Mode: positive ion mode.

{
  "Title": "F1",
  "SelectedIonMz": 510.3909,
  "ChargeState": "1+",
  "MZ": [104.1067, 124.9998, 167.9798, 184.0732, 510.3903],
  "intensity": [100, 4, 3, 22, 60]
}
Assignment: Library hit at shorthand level: LPC O-18:0 | C26H56NO6P | [M+H]+. It comes off at 26.1 min.
Fragment ions: m/z 104.1067 C5H14NO+; m/z 124.9998 C2H6O4P+; m/z 184.0732 C5H15NO4P+; m/z 510.3903 precursor

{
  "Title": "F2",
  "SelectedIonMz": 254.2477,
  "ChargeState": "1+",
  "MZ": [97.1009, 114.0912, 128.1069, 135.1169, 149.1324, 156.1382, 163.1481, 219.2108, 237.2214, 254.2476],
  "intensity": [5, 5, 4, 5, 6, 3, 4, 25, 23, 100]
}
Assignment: Likely formula C16H31NO ([M+H]+, ion C16H32NO+). It comes off at 26.8 min.
Fragment ions: m/z 97.1009 C7H13+; m/z 114.0912 C6H12NO+; m/z 128.1069 C7H14NO+; m/z 135.1169 C10H15+; m/z 156.1382 C9H18NO+ (loss of C7H14); m/z 219.2108 C16H27+ (loss of H2O + NH3); m/z 237.2214 C16H29O+ (loss of NH3); m/z 254.2476 precursor

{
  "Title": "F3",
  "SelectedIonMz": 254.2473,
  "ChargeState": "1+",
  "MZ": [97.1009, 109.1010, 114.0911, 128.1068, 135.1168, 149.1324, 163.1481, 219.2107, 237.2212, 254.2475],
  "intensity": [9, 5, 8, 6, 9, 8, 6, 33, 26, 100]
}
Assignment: Likely formula C16H31NO ([M+H]+, ion C16H32NO+). It comes off at 22.5 min.
Fragment ions: m/z 97.1009 C7H13+; m/z 109.1010 C8H13+; m/z 114.0911 C6H12NO+; m/z 128.1068 C7H14NO+; m/z 135.1168 C10H15+; m/z 219.2107 C16H27+ (loss of H2O + NH3); m/z 237.2212 C16H29O+ (loss of NH3); m/z 254.2475 precursor

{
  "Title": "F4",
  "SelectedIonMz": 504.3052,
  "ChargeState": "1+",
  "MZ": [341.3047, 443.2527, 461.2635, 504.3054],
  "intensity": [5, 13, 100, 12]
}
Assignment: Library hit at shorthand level: LPE 18:0 | C23H48NO7P | [M+Na]+. It comes off at 24.4 min.
Fragment ions: m/z 341.3047 C21H41O3+; m/z 443.2527 C21H41NaO6P+ (loss of C2H7NO); m/z 461.2635 C21H43NaO7P+ (loss of C2H5N); m/z 504.3054 precursor

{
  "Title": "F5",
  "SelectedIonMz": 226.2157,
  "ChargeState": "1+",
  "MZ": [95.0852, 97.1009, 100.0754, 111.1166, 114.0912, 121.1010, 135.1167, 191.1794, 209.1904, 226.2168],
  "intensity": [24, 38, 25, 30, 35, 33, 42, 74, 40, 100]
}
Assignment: Composition C14H28NO+; not identified further. It comes off at 21.5 min.
Fragment ions: m/z 95.0852 C7H11+; m/z 97.1009 C7H13+; m/z 100.0754 C5H10NO+; m/z 111.1166 C8H15+; m/z 114.0912 C6H12NO+; m/z 121.1010 C9H13+; m/z 191.1794 C14H23+ (loss of H2O + NH3); m/z 209.1904 C14H25O+ (loss of NH3); m/z 226.2168 precursor

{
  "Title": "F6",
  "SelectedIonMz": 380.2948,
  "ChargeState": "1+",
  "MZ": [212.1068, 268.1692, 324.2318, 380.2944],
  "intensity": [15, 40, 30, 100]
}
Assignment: Likely formula C26H37NO ([M+H]+, ion C26H38NO+). It comes off at 27.0 min.
Candidates for C26H37NO [M+H]+, with the chance of each: 0.22 2-phenyl-N-(2,4,6-tritert-butylphenyl)acetamide, CC(C)(C)c1cc(C(C)(C)C)c(NC(=O)Cc2ccccc2)c(C(C)(C)C)c1; 0.04 Cc1ccc(C(=O)Nc2c(C(C)(C)C)cc(C(C)(C)C)cc2C(C)(C)C)cc1 (in silico); 0.74 not listed
Fragment ions: m/z 212.1068 C14H14NO+; m/z 268.1692 C18H22NO+; m/z 324.2318 C22H30NO+ (loss of C4H8); m/z 380.2944 precursor

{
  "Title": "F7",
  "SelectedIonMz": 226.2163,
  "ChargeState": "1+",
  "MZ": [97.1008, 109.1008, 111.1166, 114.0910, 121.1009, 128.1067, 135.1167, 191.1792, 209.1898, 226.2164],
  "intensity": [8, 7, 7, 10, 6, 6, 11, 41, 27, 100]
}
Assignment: Composition C14H28NO+; not identified further. It comes off at 27.6 min.
Fragment ions: m/z 97.1008 C7H13+; m/z 109.1008 C8H13+; m/z 111.1166 C8H15+; m/z 114.0910 C6H12NO+; m/z 121.1009 C9H13+; m/z 128.1067 C7H14NO+ (loss of C7H14); m/z 191.1792 C14H23+ (loss of H2O + NH3); m/z 209.1898 C14H25O+ (loss of NH3); m/z 226.2164 precursor

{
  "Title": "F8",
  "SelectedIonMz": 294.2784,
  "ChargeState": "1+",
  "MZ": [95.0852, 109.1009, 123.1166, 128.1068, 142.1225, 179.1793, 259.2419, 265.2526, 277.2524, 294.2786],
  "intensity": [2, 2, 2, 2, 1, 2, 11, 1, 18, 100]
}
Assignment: Composition C19H36NO+; not identified further. It comes off at 23.8 min.
Fragment ions: m/z 95.0852 C7H11+; m/z 109.1009 C8H13+; m/z 123.1166 C9H15+; m/z 128.1068 C7H14NO+; m/z 142.1225 C8H16NO+; m/z 179.1793 C13H23+; m/z 259.2419 C19H31+ (loss of H2O + NH3); m/z 265.2526 C18H33O+ (loss of CH3N); m/z 277.2524 C19H33O+ (loss of NH3); m/z 294.2786 precursor

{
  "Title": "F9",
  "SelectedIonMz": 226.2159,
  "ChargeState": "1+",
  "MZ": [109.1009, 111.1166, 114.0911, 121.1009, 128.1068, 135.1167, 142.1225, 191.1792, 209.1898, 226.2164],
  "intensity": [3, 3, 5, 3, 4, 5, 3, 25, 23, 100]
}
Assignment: Composition C14H28NO+; not identified further. It comes off at 24.3 min.
Fragment ions: m/z 109.1009 C8H13+; m/z 111.1166 C8H15+; m/z 114.0911 C6H12NO+; m/z 121.1009 C9H13+; m/z 128.1068 C7H14NO+ (loss of C7H14); m/z 142.1225 C8H16NO+ (loss of C6H12); m/z 191.1792 C14H23+ (loss of H2O + NH3); m/z 209.1898 C14H25O+ (loss of NH3); m/z 226.2164 precursor

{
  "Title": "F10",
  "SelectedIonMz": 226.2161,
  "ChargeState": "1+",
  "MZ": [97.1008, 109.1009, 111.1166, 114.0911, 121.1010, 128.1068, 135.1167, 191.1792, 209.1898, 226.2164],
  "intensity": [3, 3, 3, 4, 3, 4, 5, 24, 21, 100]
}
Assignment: Composition C14H28NO+; not identified further. Class: Fatty Acyls. It comes off at 25.3 min.
Fragment ions: m/z 97.1008 C7H13+; m/z 109.1009 C8H13+; m/z 111.1166 C8H15+; m/z 114.0911 C6H12NO+; m/z 121.1010 C9H13+; m/z 128.1068 C7H14NO+ (loss of C7H14); m/z 191.1792 C14H23+ (loss of H2O + NH3); m/z 209.1898 C14H25O+ (loss of NH3); m/z 226.2164 precursor

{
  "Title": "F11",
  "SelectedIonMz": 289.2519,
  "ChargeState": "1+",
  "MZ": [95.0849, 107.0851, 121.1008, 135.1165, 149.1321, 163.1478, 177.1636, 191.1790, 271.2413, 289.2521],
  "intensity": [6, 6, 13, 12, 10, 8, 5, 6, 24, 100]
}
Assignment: Likely formula C20H32O ([M+H]+, ion C20H33O+). It comes off at 23.4 min.
Fragment ions: m/z 95.0849 C7H11+; m/z 107.0851 C8H11+; m/z 121.1008 C9H13+; m/z 135.1165 C10H15+; m/z 149.1321 C11H17+; m/z 163.1478 C12H19+; m/z 177.1636 C13H21+; m/z 191.1790 C14H23+ (loss of C6H10O); m/z 271.2413 C20H31+ (loss of H2O); m/z 289.2521 precursor

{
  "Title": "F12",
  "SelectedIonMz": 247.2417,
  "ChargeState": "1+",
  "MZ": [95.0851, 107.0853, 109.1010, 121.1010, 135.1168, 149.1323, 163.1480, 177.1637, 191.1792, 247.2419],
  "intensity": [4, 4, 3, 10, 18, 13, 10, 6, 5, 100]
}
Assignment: Composition C18H31+; not identified further. It comes off at 27.4 min.
Fragment ions: m/z 95.0851 C7H11+; m/z 107.0853 C8H11+; m/z 109.1010 C8H13+; m/z 121.1010 C9H13+; m/z 135.1168 C10H15+; m/z 149.1323 C11H17+ (loss of C7H14); m/z 163.1480 C12H19+ (loss of C6H12); m/z 177.1637 C13H21+ (loss of C5H10); m/z 191.1792 C14H23+ (loss of C4H8); m/z 247.2419 precursor

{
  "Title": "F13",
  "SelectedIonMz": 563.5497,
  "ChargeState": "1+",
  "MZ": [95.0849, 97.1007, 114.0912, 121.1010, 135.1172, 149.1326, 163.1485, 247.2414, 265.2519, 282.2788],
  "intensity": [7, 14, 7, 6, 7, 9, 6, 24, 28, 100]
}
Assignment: Composition C36H71N2O2+; not identified further. It comes off at 26.2 min.
Fragment ions: m/z 95.0849 C7H11+; m/z 97.1007 C7H13+; m/z 114.0912 C6H12NO+; m/z 121.1010 C9H13+; m/z 135.1172 C10H15+; m/z 149.1326 C11H17+; m/z 163.1485 C12H19+; m/z 247.2414 C18H31+; m/z 265.2519 C18H33O+; m/z 282.2788 C18H36NO+

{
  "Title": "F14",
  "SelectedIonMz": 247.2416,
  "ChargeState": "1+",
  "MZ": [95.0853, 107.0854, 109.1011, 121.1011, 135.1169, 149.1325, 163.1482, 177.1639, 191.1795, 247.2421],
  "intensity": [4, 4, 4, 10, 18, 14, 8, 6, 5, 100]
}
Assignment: Composition C18H31+; not identified further. It comes off at 26.3 min.
Fragment ions: m/z 95.0853 C7H11+; m/z 107.0854 C8H11+; m/z 109.1011 C8H13+; m/z 121.1011 C9H13+; m/z 135.1169 C10H15+; m/z 149.1325 C11H17+ (loss of C7H14); m/z 163.1482 C12H19+ (loss of C6H12); m/z 177.1639 C13H21+ (loss of C5H10); m/z 191.1795 C14H23+ (loss of C4H8); m/z 247.2421 precursor

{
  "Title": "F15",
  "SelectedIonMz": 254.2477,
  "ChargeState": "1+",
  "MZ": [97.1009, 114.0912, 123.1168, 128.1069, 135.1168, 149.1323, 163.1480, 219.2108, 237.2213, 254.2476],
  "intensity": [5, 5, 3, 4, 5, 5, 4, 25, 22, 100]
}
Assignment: Likely formula C16H31NO ([M+H]+, ion C16H32NO+). It comes off at 23.6 min.
Fragment ions: m/z 97.1009 C7H13+; m/z 114.0912 C6H12NO+; m/z 123.1168 C9H15+; m/z 128.1069 C7H14NO+; m/z 135.1168 C10H15+; m/z 219.2108 C16H27+ (loss of H2O + NH3); m/z 237.2213 C16H29O+ (loss of NH3); m/z 254.2476 precursor

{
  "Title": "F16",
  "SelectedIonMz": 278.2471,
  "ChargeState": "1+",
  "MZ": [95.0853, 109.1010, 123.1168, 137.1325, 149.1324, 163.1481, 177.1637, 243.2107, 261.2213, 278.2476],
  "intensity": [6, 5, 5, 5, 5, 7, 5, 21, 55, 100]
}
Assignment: Composition C18H32NO+; not identified further. It comes off at 21.3 min.
Fragment ions: m/z 95.0853 C7H11+; m/z 109.1010 C8H13+; m/z 123.1168 C9H15+; m/z 137.1325 C10H17+; m/z 149.1324 C11H17+; m/z 163.1481 C12H19+; m/z 177.1637 C13H21+; m/z 243.2107 C18H27+ (loss of H2O + NH3); m/z 261.2213 C18H29O+ (loss of NH3); m/z 278.2476 precursor

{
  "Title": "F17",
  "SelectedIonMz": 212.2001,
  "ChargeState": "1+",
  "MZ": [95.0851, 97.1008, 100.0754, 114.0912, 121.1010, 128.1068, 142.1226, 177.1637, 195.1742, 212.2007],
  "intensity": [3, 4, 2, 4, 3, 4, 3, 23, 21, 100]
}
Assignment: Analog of delta-Tridecalactone (CCCCCCCCC1CCCC(=O)O1); mass difference -0.9840, +HN -O. Ion C13H26NO+, neutral C13H25NO. Probably O replaced by NH (such as acid to amide); the site is not known. The link is tentative. It comes off at 25.6 min.
Fragment ions: m/z 95.0851 C7H11+; m/z 97.1008 C7H13+; m/z 100.0754 C5H10NO+; m/z 114.0912 C6H12NO+ (loss of C7H14); m/z 128.1068 C7H14NO+ (loss of C6H12); m/z 142.1226 C8H16NO+ (loss of C5H10); m/z 177.1637 C13H21+ (loss of H2O + NH3); m/z 195.1742 C13H23O+ (loss of NH3); m/z 212.2007 precursor

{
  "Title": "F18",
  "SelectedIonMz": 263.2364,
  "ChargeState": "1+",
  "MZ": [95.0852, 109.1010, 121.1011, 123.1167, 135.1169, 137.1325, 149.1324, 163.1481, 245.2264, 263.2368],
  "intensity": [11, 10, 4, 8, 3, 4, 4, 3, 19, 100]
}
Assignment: Composition C18H31O+; not identified further. It comes off at 22.3 min.
Fragment ions: m/z 95.0852 C7H11+; m/z 109.1010 C8H13+; m/z 121.1011 C9H13+; m/z 123.1167 C9H15+; m/z 135.1169 C10H15+; m/z 137.1325 C10H17+; m/z 149.1324 C11H17+; m/z 163.1481 C12H19+; m/z 245.2264 C18H29+ (loss of H2O); m/z 263.2368 precursor

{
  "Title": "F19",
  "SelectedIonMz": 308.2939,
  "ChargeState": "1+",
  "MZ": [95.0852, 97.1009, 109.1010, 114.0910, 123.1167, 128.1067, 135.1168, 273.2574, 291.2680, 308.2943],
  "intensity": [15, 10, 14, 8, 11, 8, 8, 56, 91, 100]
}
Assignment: Composition C20H38NO+; not identified further. It comes off at 27.8 min.
Fragment ions: m/z 95.0852 C7H11+; m/z 97.1009 C7H13+; m/z 109.1010 C8H13+; m/z 114.0910 C6H12NO+; m/z 123.1167 C9H15+; m/z 128.1067 C7H14NO+; m/z 135.1168 C10H15+; m/z 273.2574 C20H33+ (loss of H2O + NH3); m/z 291.2680 C20H35O+ (loss of NH3); m/z 308.2943 precursor

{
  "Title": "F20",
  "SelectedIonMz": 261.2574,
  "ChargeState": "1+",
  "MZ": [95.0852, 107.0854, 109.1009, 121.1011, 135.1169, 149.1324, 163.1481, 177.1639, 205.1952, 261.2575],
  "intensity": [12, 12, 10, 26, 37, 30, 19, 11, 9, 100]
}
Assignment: Composition C19H33+; not identified further. It comes off at 27.1 min.
Fragment ions: m/z 95.0852 C7H11+; m/z 107.0854 C8H11+; m/z 109.1009 C8H13+; m/z 121.1011 C9H13+; m/z 135.1169 C10H15+; m/z 149.1324 C11H17+; m/z 163.1481 C12H19+ (loss of C7H14); m/z 177.1639 C13H21+ (loss of C6H12); m/z 205.1952 C15H25+ (loss of C4H8); m/z 261.2575 precursor

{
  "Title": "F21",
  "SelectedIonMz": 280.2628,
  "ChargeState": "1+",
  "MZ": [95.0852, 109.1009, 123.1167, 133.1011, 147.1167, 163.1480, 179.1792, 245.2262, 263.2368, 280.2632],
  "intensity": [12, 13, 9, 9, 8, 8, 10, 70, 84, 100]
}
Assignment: Composition C18H34NO+; not identified further. It comes off at 23.1 min.
Fragment ions: m/z 95.0852 C7H11+; m/z 109.1009 C8H13+; m/z 123.1167 C9H15+; m/z 133.1011 C10H13+; m/z 147.1167 C11H15+; m/z 163.1480 C12H19+; m/z 179.1792 C13H23+; m/z 245.2262 C18H29+ (loss of H2O + NH3); m/z 263.2368 C18H31O+ (loss of NH3); m/z 280.2632 precursor

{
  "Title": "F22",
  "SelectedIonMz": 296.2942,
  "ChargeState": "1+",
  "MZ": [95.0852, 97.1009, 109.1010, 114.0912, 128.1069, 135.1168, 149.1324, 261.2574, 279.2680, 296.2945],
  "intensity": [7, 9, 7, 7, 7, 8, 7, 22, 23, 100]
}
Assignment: Composition C19H38NO+; not identified further. It comes off at 26.7 min.
Fragment ions: m/z 95.0852 C7H11+; m/z 97.1009 C7H13+; m/z 109.1010 C8H13+; m/z 114.0912 C6H12NO+; m/z 128.1069 C7H14NO+; m/z 135.1168 C10H15+; m/z 149.1324 C11H17+; m/z 261.2574 C19H33+ (loss of H2O + NH3); m/z 279.2680 C19H35O+ (loss of NH3); m/z 296.2945 precursor

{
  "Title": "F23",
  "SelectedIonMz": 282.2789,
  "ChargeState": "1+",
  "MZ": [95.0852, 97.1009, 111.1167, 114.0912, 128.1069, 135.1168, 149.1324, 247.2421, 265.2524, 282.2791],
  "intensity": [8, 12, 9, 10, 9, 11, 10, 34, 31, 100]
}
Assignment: FA 18:1 amide, C18H35NO, [M+H]+ (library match). It comes off at 26.8 min.
Fragment ions: m/z 95.0852 C7H11+; m/z 97.1009 C7H13+; m/z 111.1167 C8H15+; m/z 114.0912 C6H12NO+; m/z 128.1069 C7H14NO+; m/z 135.1168 C10H15+; m/z 149.1324 C11H17+; m/z 247.2421 C18H31+ (loss of H2O + NH3); m/z 265.2524 C18H33O+ (loss of NH3); m/z 282.2791 precursor

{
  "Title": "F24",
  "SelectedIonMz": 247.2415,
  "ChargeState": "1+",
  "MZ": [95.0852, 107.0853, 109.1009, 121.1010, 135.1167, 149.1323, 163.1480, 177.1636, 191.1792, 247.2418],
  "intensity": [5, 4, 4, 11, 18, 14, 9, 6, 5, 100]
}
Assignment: Composition C18H31+; not identified further. It comes off at 25.2 min.
Fragment ions: m/z 95.0852 C7H11+; m/z 107.0853 C8H11+; m/z 109.1009 C8H13+; m/z 121.1010 C9H13+; m/z 135.1167 C10H15+; m/z 149.1323 C11H17+ (loss of C7H14); m/z 163.1480 C12H19+ (loss of C6H12); m/z 177.1636 C13H21+ (loss of C5H10); m/z 191.1792 C14H23+ (loss of C4H8); m/z 247.2418 precursor

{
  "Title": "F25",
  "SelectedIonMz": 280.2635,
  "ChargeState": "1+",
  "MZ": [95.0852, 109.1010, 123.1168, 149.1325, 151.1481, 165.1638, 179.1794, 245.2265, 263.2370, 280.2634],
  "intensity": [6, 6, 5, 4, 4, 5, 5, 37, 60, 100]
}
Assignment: Composition C18H34NO+; not identified further. It comes off at 25.3 min.
Fragment ions: m/z 95.0852 C7H11+; m/z 109.1010 C8H13+; m/z 123.1168 C9H15+; m/z 149.1325 C11H17+; m/z 151.1481 C11H19+; m/z 165.1638 C12H21+; m/z 179.1794 C13H23+; m/z 245.2265 C18H29+ (loss of H2O + NH3); m/z 263.2370 C18H31O+ (loss of NH3); m/z 280.2634 precursor

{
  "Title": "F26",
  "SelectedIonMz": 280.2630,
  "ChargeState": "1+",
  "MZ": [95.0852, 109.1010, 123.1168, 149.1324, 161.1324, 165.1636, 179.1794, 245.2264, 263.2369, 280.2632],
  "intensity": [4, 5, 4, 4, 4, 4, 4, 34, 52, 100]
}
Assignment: Composition C18H34NO+; not identified further. Class: Fatty Acyls. It comes off at 24.2 min.
Fragment ions: m/z 95.0852 C7H11+; m/z 109.1010 C8H13+; m/z 123.1168 C9H15+; m/z 149.1324 C11H17+; m/z 165.1636 C12H21+; m/z 179.1794 C13H23+; m/z 245.2264 C18H29+ (loss of H2O + NH3); m/z 263.2369 C18H31O+ (loss of NH3); m/z 280.2632 precursor

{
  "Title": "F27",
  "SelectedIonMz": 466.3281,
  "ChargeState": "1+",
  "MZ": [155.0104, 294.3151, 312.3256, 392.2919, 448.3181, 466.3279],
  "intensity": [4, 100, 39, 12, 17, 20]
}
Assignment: Likely formula C23H48NO6P ([M+H]+, ion C23H49NO6P+). Class: Glycerophospholipids. It comes off at 27.4 min.
Fragment ions: m/z 294.3151 C20H40N+; m/z 312.3256 C20H42NO+; m/z 392.2919 C20H43NO4P+ (loss of C3H6O2); m/z 448.3181 C23H47NO5P+ (loss of H2O); m/z 466.3279 precursor

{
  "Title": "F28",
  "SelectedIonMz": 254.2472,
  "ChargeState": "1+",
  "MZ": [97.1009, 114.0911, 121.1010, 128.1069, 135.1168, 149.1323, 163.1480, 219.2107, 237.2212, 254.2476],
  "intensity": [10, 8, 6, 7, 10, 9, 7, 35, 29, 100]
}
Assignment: Likely formula C16H31NO ([M+H]+, ion C16H32NO+). Class: Fatty Acyls. It comes off at 21.4 min.
Fragment ions: m/z 97.1009 C7H13+; m/z 114.0911 C6H12NO+; m/z 121.1010 C9H13+; m/z 128.1069 C7H14NO+; m/z 135.1168 C10H15+; m/z 219.2107 C16H27+ (loss of H2O + NH3); m/z 237.2212 C16H29O+ (loss of NH3); m/z 254.2476 precursor

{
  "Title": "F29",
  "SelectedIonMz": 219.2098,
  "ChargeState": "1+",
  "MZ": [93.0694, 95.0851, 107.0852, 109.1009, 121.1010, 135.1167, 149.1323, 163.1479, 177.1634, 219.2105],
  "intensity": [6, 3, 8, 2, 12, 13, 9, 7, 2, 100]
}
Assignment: Composition C16H27+; not identified further. It comes off at 21.8 min.
Fragment ions: m/z 93.0694 C7H9+; m/z 95.0851 C7H11+; m/z 107.0852 C8H11+; m/z 109.1009 C8H13+; m/z 121.1010 C9H13+ (loss of C7H14); m/z 135.1167 C10H15+ (loss of C6H12); m/z 149.1323 C11H17+ (loss of C5H10); m/z 163.1479 C12H19+ (loss of C4H8); m/z 177.1634 C13H21+ (loss of C3H6); m/z 219.2105 precursor

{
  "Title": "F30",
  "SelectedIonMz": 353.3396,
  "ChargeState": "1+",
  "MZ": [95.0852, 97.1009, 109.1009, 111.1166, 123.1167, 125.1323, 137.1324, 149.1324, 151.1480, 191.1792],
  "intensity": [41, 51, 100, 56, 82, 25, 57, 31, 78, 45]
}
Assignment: Likely formula C23H44O2 ([M+H]+, ion C23H45O2+). It comes off at 23.7 min.
Fragment ions: m/z 95.0852 C7H11+; m/z 97.1009 C7H13+; m/z 109.1009 C8H13+; m/z 111.1166 C8H15+; m/z 123.1167 C9H15+; m/z 125.1323 C9H17+; m/z 137.1324 C10H17+; m/z 149.1324 C11H17+; m/z 151.1480 C11H19+; m/z 191.1792 C14H23+

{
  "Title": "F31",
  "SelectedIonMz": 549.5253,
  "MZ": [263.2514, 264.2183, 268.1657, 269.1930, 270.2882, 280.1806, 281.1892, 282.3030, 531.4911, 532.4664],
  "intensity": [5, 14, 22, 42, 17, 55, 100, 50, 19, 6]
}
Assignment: No confident match or formula. It comes off at 22.2 min.

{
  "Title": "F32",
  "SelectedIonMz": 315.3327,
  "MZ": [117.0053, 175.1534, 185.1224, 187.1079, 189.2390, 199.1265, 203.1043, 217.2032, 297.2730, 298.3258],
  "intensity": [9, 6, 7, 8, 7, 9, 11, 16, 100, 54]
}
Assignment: Unknown. It comes off at 25.5 min.

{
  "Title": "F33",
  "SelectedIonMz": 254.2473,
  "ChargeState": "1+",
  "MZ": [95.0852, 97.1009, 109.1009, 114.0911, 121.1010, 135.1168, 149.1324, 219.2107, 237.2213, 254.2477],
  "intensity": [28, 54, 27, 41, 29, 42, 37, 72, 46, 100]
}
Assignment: Likely formula C16H31NO ([M+H]+, ion C16H32NO+). Class: Fatty Acyls. It comes off at 24.7 min.
Fragment ions: m/z 95.0852 C7H11+; m/z 97.1009 C7H13+; m/z 109.1009 C8H13+; m/z 114.0911 C6H12NO+; m/z 121.1010 C9H13+; m/z 135.1168 C10H15+; m/z 219.2107 C16H27+ (loss of H2O + NH3); m/z 237.2213 C16H29O+ (loss of NH3); m/z 254.2477 precursor

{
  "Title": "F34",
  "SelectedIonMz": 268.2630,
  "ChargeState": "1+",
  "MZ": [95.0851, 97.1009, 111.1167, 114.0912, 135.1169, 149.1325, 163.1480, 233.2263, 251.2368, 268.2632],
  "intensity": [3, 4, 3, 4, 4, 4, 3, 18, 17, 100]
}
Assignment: Composition C17H34NO+; not identified further. It comes off at 27.4 min.
Fragment ions: m/z 95.0851 C7H11+; m/z 97.1009 C7H13+; m/z 111.1167 C8H15+; m/z 114.0912 C6H12NO+; m/z 135.1169 C10H15+; m/z 233.2263 C17H29+ (loss of H2O + NH3); m/z 251.2368 C17H31O+ (loss of NH3); m/z 268.2632 precursor

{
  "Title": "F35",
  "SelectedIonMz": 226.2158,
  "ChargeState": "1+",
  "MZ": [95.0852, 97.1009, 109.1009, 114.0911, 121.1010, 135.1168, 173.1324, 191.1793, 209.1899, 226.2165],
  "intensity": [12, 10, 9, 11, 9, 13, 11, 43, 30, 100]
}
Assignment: Composition C14H28NO+; not identified further. It comes off at 26.5 min.
Fragment ions: m/z 95.0852 C7H11+; m/z 97.1009 C7H13+; m/z 109.1009 C8H13+; m/z 114.0911 C6H12NO+; m/z 121.1010 C9H13+; m/z 191.1793 C14H23+ (loss of H2O + NH3); m/z 209.1899 C14H25O+ (loss of NH3); m/z 226.2165 precursor

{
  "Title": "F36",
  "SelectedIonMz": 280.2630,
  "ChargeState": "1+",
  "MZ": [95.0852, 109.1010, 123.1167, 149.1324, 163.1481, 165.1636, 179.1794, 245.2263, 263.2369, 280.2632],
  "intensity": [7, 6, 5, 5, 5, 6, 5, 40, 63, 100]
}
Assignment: Composition C18H34NO+; not identified further. It comes off at 26.3 min.
Fragment ions: m/z 95.0852 C7H11+; m/z 109.1010 C8H13+; m/z 123.1167 C9H15+; m/z 149.1324 C11H17+; m/z 163.1481 C12H19+; m/z 165.1636 C12H21+; m/z 179.1794 C13H23+; m/z 245.2263 C18H29+ (loss of H2O + NH3); m/z 263.2369 C18H31O+ (loss of NH3); m/z 280.2632 precursor

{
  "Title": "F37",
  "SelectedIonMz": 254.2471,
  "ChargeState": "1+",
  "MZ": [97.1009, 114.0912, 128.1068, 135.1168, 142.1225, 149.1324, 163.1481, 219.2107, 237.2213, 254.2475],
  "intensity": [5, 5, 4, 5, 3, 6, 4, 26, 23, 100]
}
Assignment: Likely formula C16H31NO ([M+H]+, ion C16H32NO+). It comes off at 25.8 min.
Fragment ions: m/z 97.1009 C7H13+; m/z 114.0912 C6H12NO+; m/z 128.1068 C7H14NO+; m/z 135.1168 C10H15+; m/z 142.1225 C8H16NO+; m/z 219.2107 C16H27+ (loss of H2O + NH3); m/z 237.2213 C16H29O+ (loss of NH3); m/z 254.2475 precursor

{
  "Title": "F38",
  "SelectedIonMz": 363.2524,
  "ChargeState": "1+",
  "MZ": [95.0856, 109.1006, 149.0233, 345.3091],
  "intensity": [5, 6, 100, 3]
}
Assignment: Likely formula C22H34O4 ([M+H]+, ion C22H35O4+). It comes off at 26.2 min.
Candidates for C22H34O4 [M+H]+, with the chance of each: 0.09 Diheptyl phthalate, CCCCCCCOC(=O)c1ccccc1C(=O)OCCCCCCC; 0.05 2-tetradecoxycarbonylbenzoic acid, CCCCCCCCCCCCCCOC(=O)c1ccccc1C(=O)O; 0.04 Diisoheptyl phthalate, CC(C)CCCCOC(=O)c1ccccc1C(=O)OCCCCC(C)C; 0.82 not listed
Fragment ions: m/z 95.0856 C7H11+; m/z 109.1006 C8H13+; m/z 149.0233 C8H5O3+

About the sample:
Source: Homo sapiens
Mass spectrometer: LTQ Orbitrap Velos
Preparation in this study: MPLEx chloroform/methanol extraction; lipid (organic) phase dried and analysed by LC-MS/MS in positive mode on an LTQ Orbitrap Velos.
Time: 3 hours
Treatment: MERS-CoV delta4b mutant infection
Method: lipidomics, positive mode
Material: Calu-3 2B4 cells
Data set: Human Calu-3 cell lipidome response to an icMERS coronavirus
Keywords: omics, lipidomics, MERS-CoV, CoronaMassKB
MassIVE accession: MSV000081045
